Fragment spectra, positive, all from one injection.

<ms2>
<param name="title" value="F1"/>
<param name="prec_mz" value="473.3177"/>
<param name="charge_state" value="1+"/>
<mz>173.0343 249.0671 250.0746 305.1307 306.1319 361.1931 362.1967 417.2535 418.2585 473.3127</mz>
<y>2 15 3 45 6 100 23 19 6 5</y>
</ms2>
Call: Ion C29H46O3P+, likely [M+H]+ of C29H45O3P; structure open. Elutes at 9.8 min.
Possible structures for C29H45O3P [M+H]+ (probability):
  CC(C)(C)c1ccc(OP(C)(=O)Oc2ccc(C(C)(C)C)cc2C(C)(C)C)c(C(C)(C)C)c1: 25%
  bis(2,4-ditert-butylphenyl) methyl phosphite, COP(Oc1ccc(C(C)(C)C)cc1C(C)(C)C)Oc1ccc(C(C)(C)C)cc1C(C)(C)C: 14%
  Cc1cc(C(C)(C)C)c(OP(O)Oc2ccc(C(C)(C)C)cc2C(C)(C)C)c(C(C)(C)C)c1: 11%
  not listed: 50%
Annotated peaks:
  249.0671 C13H14O3P+
  305.1307 C17H22O3P+ (loss of C12H24)
  361.1931 C21H30O3P+ (loss of C8H16)
  417.2535 C25H38O3P+ (loss of C4H8)
  473.3127 C29H46O3P+ (precursor)

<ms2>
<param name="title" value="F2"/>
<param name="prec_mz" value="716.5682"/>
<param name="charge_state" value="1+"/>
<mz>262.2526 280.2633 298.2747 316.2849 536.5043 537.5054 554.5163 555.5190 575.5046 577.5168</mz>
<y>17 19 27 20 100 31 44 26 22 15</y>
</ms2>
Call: Ion C40H78NO9+, likely [M+H]+ of C40H77NO9; structure open. Elutes at 9.9 min.
Annotated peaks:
  262.2526 C18H32N+
  280.2633 C18H34NO+
  298.2747 C18H36NO2+
  316.2849 C18H38NO3+
  536.5043 C34H66NO3+ (loss of C6H12O6)
  554.5163 C34H68NO4+ (loss of C6H10O5)
  575.5046 C37H67O4+ (loss of C3H11NO5)
  577.5168 C37H69O4+ (loss of C3H9NO5)

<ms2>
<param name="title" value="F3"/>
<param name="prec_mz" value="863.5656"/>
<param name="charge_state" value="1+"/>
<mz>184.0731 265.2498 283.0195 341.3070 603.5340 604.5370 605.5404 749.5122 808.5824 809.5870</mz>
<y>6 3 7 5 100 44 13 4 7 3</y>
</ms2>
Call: Ion C45H84O13P+, likely [M+H]+ of C45H83O13P; structure open. Elutes at 9.0 min.
Annotated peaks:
  283.0195 C8H12O9P+
  603.5340 C39H71O4+

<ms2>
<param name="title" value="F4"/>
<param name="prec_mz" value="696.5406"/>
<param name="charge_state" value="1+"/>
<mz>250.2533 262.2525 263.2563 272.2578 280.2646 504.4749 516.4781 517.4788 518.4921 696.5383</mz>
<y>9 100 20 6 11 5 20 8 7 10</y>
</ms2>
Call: Ion C40H74NO8+, likely [M+H]+ of C40H73NO8; structure open. Likely class: Sphingolipids. Elutes at 10.0 min.
Annotated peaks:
  250.2533 C17H32N+
  262.2525 C18H32N+
  272.2578 C16H34NO2+
  280.2646 C18H34NO+
  504.4749 C33H62NO2+ (loss of C7H12O6)
  516.4781 C34H62NO2+ (loss of C6H12O6)
  518.4921 C34H64NO2+ (loss of C6H10O6)
  696.5383 C40H74NO8+ (precursor)

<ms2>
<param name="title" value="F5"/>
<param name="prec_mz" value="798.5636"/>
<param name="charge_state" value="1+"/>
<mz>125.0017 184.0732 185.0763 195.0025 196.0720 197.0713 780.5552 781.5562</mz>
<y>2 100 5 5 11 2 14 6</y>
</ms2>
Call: Lipid PC 36:4;O (C44H80NO9P, [M+H]+); chains and positions are not fixed. Elutes at 9.3 min.
Annotated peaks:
  184.0732 C5H15NO4P+
  196.0720 C6H15NO4P+
  780.5552 C44H79NO8P+ (loss of H2O)

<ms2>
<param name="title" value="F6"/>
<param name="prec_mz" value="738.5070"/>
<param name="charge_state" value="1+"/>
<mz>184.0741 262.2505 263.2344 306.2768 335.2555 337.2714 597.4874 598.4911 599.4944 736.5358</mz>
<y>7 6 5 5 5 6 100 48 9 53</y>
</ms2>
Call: Ion formula C41H73NO8P+; adduct and structure open. Elutes at 10.1 min.
Annotated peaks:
  184.0741 C5H15NO4P+
  306.2768 C20H36NO+
  335.2555 C21H35O3+
  337.2714 C21H37O3+
  597.4874 C39H65O4+ (loss of C2H8NO4P)

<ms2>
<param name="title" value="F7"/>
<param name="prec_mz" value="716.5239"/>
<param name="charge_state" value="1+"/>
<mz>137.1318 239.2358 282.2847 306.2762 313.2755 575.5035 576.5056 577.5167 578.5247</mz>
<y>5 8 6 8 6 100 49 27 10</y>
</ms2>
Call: Fragments are those of a phosphatidylethanolamine. Mass fits PE 34:2, C39H74NO8P, as [M+H]+. Sum composition; the individual chains are not resolved. Elutes at 9.4 min.
Annotated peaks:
  137.1318 C10H17+
  239.2358 C16H31O+
  575.5035 C37H67O4+ (loss of C2H8NO4P)
  577.5167 C37H69O4+ (loss of C2H6NO4P)

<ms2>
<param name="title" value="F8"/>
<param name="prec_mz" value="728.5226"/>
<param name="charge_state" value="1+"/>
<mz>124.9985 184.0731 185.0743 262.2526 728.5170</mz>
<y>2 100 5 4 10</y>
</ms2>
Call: Ion C40H75NO8P+, likely [M+H]+ of C40H74NO8P; structure open. Likely class: Glycerophospholipids. Elutes at 10.2 min.
Annotated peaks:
  184.0731 C5H15NO4P+
  262.2526 C18H32N+
  728.5170 C40H75NO8P+ (precursor)

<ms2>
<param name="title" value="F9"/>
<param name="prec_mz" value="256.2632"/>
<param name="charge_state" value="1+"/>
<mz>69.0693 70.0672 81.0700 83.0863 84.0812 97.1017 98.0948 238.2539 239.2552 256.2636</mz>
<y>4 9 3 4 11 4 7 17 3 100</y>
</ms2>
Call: Ion C16H34NO+, likely [M+H]+ of C16H33NO; structure open. Elutes at 9.3 min.
Annotated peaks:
  69.0693 C5H9+ (loss of C11H25NO)
  81.0700 C6H9+ (loss of C10H25NO)
  83.0863 C6H11+ (loss of C10H23NO)
  84.0812 C5H10N+ (loss of C11H24O)
  97.1017 C7H13+ (loss of C9H21NO)
  238.2539 C16H32N+ (loss of H2O)
  256.2636 C16H34NO+ (precursor)

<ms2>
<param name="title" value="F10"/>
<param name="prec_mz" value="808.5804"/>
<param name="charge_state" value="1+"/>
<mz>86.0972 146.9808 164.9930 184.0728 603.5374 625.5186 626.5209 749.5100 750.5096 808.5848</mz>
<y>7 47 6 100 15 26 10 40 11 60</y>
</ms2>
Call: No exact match. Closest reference: PC 36:1 ([M+Na]+ 810.5983), shifted by -2.0157 (-H2). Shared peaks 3, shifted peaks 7. Likely C44H84NO8P, observed as [M+Na]+. Probably two fewer hydrogens (one more ring or double bond); the site is not known. The formula is firmer than the structure. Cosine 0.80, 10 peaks. Elutes at 9.5 min.
Annotated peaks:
  146.9808 C2H5NaO4P+
  749.5100 C41H75NaO8P+ (loss of C3H9N)
  808.5848 C44H84NNaO8P+ (precursor)

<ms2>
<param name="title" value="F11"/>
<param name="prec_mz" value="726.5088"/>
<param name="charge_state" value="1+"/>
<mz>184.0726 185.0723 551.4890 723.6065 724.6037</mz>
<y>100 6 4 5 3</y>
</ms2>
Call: Level 3: PC 32:4 | C40H72NO8P | [M+H]+. Elutes at 9.7 min.
Annotated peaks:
  184.0726 C5H15NO4P+

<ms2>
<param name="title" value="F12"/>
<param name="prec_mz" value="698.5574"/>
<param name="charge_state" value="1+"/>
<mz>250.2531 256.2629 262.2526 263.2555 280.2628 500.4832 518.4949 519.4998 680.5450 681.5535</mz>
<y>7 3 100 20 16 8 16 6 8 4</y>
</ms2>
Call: Ion C40H76NO8+, likely [M+H]+ of C40H75NO8; structure open. Elutes at 10.2 min.
Annotated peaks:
  250.2531 C17H32N+
  262.2526 C18H32N+
  280.2628 C18H34NO+
  500.4832 C34H62NO+ (loss of C6H14O7)
  518.4949 C34H64NO2+ (loss of C6H12O6)
  680.5450 C40H74NO7+ (loss of H2O)

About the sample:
Source given for the study: food metagenome
Instrument: maXis
Setting: food
Extract: ethanol
Food type: Almonds_unroasted
Material: Simple Truth Raw Almonds
Method: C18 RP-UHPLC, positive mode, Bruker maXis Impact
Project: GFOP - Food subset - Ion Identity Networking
